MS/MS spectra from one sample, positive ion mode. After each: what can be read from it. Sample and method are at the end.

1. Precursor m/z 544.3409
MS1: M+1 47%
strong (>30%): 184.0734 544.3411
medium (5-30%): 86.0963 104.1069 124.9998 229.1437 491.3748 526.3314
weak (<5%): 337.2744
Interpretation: Main product ions: 184.0734 C5H15NO4P+, 104.1069 C5H14NO+, 86.0963 C5H12N+. lysophosphatidylcholine; LPC 20:4; C28H50NO7P; [M+H]+. Observed at 130 s. Energy setting: 35.

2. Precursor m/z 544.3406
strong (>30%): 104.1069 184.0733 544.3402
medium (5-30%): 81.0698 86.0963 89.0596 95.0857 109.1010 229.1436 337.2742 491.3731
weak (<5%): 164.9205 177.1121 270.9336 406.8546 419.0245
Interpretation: Fragments: 229.1436 C12H21O4+, 184.0733 C5H15NO4P+, 104.1069 C5H14NO+, 86.0963 C5H12N+. LPC 20:4, C28H50NO7P, [M+H]+; lysophosphatidylcholine by its class-specific fragments. The chain is known only by its carbons and double bonds. Observed at 133 s. Energy setting: 35.

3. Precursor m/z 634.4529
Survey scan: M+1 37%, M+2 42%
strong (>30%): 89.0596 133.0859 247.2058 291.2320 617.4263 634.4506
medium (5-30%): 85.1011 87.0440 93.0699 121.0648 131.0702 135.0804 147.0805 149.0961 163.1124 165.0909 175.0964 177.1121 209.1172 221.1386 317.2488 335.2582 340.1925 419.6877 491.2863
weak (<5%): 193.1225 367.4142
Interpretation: Fragments: 291.2320 C19H31O2+, 89.0596 C4H9O2+. Neutral formula C33H60O10 ([M+NH4]+); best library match Nonoxynol-9, SMILES C(CCCCCC)CCc1ccc(OCCOCCOCCOCCOCCOCCOCCOCCOCCO)cc1. Observed at 134 s. Energy setting: 35.

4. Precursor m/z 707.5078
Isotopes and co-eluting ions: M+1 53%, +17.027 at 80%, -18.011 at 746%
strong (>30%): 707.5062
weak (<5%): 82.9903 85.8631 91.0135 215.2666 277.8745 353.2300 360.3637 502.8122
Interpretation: Unknown. Observed at 135 s. Energy setting: 35.

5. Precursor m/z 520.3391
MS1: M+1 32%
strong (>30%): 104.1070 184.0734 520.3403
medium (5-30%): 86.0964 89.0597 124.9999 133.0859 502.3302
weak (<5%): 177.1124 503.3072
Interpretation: Peaks explained: 184.0734 C5H15NO4P+, 104.1070 C5H14NO+, 86.0964 C5H12N+. LPC 18:2, C26H50NO7P, [M+H]+; lysophosphatidylcholine by its class-specific fragments. Observed at 137 s. Energy setting: 35.

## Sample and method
Organism: Homo sapiens
Instrument: Obitrap ID-X Tribrid
Study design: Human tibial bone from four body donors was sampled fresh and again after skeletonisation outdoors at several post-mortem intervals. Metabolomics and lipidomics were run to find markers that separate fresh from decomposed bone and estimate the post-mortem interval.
Material: tibial bone
Time: 2-10 days (fresh, pre-placement)
Method: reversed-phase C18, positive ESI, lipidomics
Decomposition stage: Fresh
Clinical group: deceased body donor
Project: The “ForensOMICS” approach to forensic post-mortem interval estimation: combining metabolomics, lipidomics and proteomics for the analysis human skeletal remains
